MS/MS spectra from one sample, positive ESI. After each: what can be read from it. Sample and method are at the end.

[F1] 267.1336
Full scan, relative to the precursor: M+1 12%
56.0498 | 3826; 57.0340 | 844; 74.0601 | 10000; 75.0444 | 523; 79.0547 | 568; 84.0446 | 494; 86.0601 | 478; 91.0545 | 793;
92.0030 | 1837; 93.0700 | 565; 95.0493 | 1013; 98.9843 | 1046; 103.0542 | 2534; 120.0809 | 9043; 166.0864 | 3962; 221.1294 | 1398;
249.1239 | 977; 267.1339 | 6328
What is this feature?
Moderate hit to H-Thr-Phe-OH, CC(O)C(N)C(=O)NC(Cc1ccccc1)C(=O)O; C13H18N2O4 as [M+H]+. The formula is firmer than the structure. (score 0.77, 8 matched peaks). Retention time: 9.2 min. CE 53.
Peak assignments: 56.0498 = C3H6N+; 57.0340 = C3H5O+; 74.0601 = C3H8NO+; 84.0446 = C4H6NO+; 91.0545 = C7H7+; 120.0809 = C8H10N+; 166.0864 = C9H12NO2+; 221.1294 = C12H17N2O2+ (loss of CH2O2); 249.1239 = C13H17N2O3+ (loss of H2O); 267.1339 = C13H19N2O4+ (precursor)

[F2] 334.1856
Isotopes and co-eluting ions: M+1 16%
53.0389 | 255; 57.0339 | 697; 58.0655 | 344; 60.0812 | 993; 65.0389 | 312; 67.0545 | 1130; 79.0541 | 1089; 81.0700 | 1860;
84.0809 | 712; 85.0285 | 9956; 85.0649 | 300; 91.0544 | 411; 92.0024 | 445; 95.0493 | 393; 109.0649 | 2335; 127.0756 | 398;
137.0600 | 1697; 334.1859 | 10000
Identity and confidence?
Ion formula C15H28NO7+; adduct and structure open. Likely class: Fatty Acyls. Retention time: 9.4 min. CE 53.
Peak assignments: 57.0339 = C3H5O+; 60.0812 = C3H10N+; 67.0545 = C5H7+; 79.0541 = C6H7+; 81.0700 = C6H9+; 84.0809 = C5H10N+; 85.0285 = C4H5O2+; 91.0544 = C7H7+; 109.0649 = C7H9O+; 127.0756 = C7H11O2+; 137.0600 = C8H9O2+; 334.1859 = C15H28NO7+ (precursor)

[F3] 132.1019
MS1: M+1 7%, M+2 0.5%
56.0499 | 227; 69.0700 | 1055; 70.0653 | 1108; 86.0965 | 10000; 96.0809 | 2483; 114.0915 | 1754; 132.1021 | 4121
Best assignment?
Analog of 2-Amino-4-ethoxy-3-hydroxybutanoic acid (CCOCC(O)C(N)C(=O)O); mass difference -31.9898, -O2. Ion C6H14NO2+, neutral C6H13NO2. The formula is firmer than the structure. Retention time: 9.6 min. CE 53.
Peak assignments: 56.0499 = C3H6N+ (loss of C3H8O2); 69.0700 = C5H9+ (loss of CH5NO2); 70.0653 = C4H8N+ (loss of C2H6O2); 86.0965 = C5H12N+ (loss of CH2O2); 96.0809 = C6H10N+ (loss of 2 H2O); 114.0915 = C6H12NO+ (loss of H2O); 132.1021 = C6H14NO2+ (precursor)

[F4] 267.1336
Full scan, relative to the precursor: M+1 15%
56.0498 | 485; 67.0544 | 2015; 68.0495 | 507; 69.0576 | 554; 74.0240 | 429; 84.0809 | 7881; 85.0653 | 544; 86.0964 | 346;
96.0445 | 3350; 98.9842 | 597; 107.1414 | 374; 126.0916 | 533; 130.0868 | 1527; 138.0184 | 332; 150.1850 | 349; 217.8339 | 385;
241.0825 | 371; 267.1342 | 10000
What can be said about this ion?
Ion formula C13H19N2O4+; adduct and structure open. Retention time: 10.4 min. CE 53.
Peak assignments: 56.0498 = C3H6N+; 67.0544 = C5H7+; 68.0495 = C4H6N+; 74.0240 = C2H4NO2+; 84.0809 = C5H10N+; 85.0653 = C5H9O+; 86.0964 = C5H12N+; 96.0445 = C5H6NO+; 126.0916 = C7H12NO+; 130.0868 = C6H12NO2+; 138.0184 = C6H4NO3+; 267.1342 = C13H19N2O4+ (precursor)
Ranked candidates for C13H18N2O4 [M+H]+: CC(=O)NC(CCCCn1ccc(=O)cc1)C(=O)O (in silico): 12%; CC(=O)NC(CCCC[n+]1cccc(O)c1)C(=O)[O-] (in silico): 3%; not listed: 85%

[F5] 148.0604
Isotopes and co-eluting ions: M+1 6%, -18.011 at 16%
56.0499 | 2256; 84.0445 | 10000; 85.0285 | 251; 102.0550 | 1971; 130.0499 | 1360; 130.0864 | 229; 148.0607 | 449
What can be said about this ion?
Ion formula C5H10NO4+; adduct and structure open. Retention time: 11.4 min. CE 53.
Peak assignments: 56.0499 = C3H6N+ (loss of C2H4O4); 84.0445 = C4H6NO+ (loss of CH2O2 + H2O); 102.0550 = C4H8NO2+ (loss of CH2O2); 130.0499 = C5H8NO3+ (loss of H2O); 148.0607 = C5H10NO4+ (precursor)

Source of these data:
Acquired on: Thermo Q Exactive Orbitrap
Study design: Tests whether hypothalamic signalling changes the gut environment. Male mice received intracerebroventricular leptin or saline, and duodenal content was profiled by metabolomics four hours later.
Run type: pooled QC
Sample: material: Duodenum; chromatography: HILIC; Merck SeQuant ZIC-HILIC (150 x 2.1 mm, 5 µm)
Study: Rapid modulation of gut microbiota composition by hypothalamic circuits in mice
